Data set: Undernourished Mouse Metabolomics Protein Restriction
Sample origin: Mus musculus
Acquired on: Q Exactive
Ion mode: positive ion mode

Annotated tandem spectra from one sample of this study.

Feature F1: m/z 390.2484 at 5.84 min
55.0545 41 C4H7+,
67.0543 50 C5H7+,
71.0492 45 C4H7O+,
71.0855 51 C5H11+,
79.0541 58 C6H7+,
81.0699 62 C6H9+,
93.0699 50 C7H9+,
95.0856 62 C7H11+,
97.0648 55 C6H9O+,
99.0440 58 C5H7O2+,
99.0803 39 C6H11O+,
101.0597 100 C5H9O2+,
117.0548 38 C5H9O3+,
179.1063 36 C11H15O2+,
193.1584 54 C13H21O+ loss of C6H15NO6,
203.1068 46 C13H15O2+ loss of C6H21NO5,
221.1177 65,
221.1532 61,
239.1633 48 C14H23O3+ loss of C5H13NO4,
319.1896 44 C19H27O4+ loss of H9NO3,
337.2000 57 C19H29O5+ loss of 2 H2O + NH3,
355.2112 60 C19H31O6+ loss of H2O + NH3
Result: Ion C19H36NO7+, likely [M+NH4]+ of C19H32O7; structure open. (p = 0.97)

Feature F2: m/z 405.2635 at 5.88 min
55.0543 40 C4H7+,
67.0542 58 C5H7+,
79.0541 37 C6H7+,
81.0698 82 C6H9+,
91.0541 32 C7H7+,
93.0698 70 C7H9+,
95.0854 72 C7H11+,
105.0698 100 C8H9+,
107.0855 58 C8H11+,
109.1011 34 C8H13+,
119.0854 47 C9H11+,
121.1009 43 C9H13+,
133.1008 45 C10H13+,
135.1164 37 C10H15+,
145.1012 41 C11H13+,
147.1164 41 C11H15+,
159.1169 32 C12H15+,
341.2461 50,
351.2322 47 C24H31O2+ loss of 3 H2O,
369.2409 65 C24H33O3+ loss of 2 H2O,
387.2527 84 C24H35O4+ loss of H2O,
405.2623 31 C24H37O5+ precursor
Result: Level 3: related to the [M+H-H2O]+ ion of cholic acid, CC(CCC(=O)O)C1CCC2C3C(O)CC4CC(O)CCC4(C)C3CC(O)C12C, with +O -H2 (+13.9793 Da). That gives C24H37O5+. Treat the relationship as a lead only.

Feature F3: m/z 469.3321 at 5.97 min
55.0545 52 C4H7+,
67.0542 53 C5H7+,
69.0699 38 C5H9+,
79.0540 35 C6H7+,
81.0698 68 C6H9+,
83.0855 29 C6H11+,
91.0540 29 C7H7+,
93.0698 53 C7H9+,
95.0854 77 C7H11+,
105.0696 54 C8H9+,
107.0854 63 C8H11+,
109.0647 30 C7H9O+,
109.1012 52 C8H13+,
119.0853 53 C9H11+,
121.1012 35 C9H13+,
133.1011 45 C10H13+,
135.1164 32 C10H15+,
145.1009 26 C11H13+,
193.1588 59 C13H21O+,
275.1625 37,
451.3191 100 C30H43O3+ loss of H2O,
469.3318 94 C30H45O4+ precursor
Result: Ion formula C30H45O4+; adduct and structure open. (p = 0.99)

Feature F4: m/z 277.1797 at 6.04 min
55.0180 9 C3H3O+,
55.0545 10 C4H7+,
67.0542 14 C5H7+,
69.0699 9 C5H9+,
79.0542 20 C6H7+ loss of C11H18O3,
81.0698 43 C6H9+ loss of C11H16O3,
91.0541 12 C7H7+ loss of C10H18O3,
93.0698 25 C7H9+ loss of C10H16O3,
95.0855 12 C7H11+ loss of C10H14O3,
105.0697 8 C8H9+ loss of C9H16O3,
107.0855 14 C8H11+ loss of C9H14O3,
109.0648 14 C7H9O+ loss of C10H16O2,
109.1011 7 C8H13+ loss of C9H12O3,
111.0443 11 C6H7O2+ loss of C11H18O,
119.0854 7 C9H11+ loss of C8H14O3,
121.1011 13 C9H13+ loss of C8H12O3,
135.1166 12 C10H15+ loss of C7H10O3,
137.0597 100 C8H9O2+ loss of C9H16O,
147.1169 7 C11H15+ loss of C6H10O3,
231.1740 7 C16H23O+ loss of CH2O2,
249.1847 7 C16H25O2+ loss of CO,
277.1797 17 C17H25O3+ precursor
Result: Ion formula C17H25O3+; adduct and structure open. (p = 1.00)
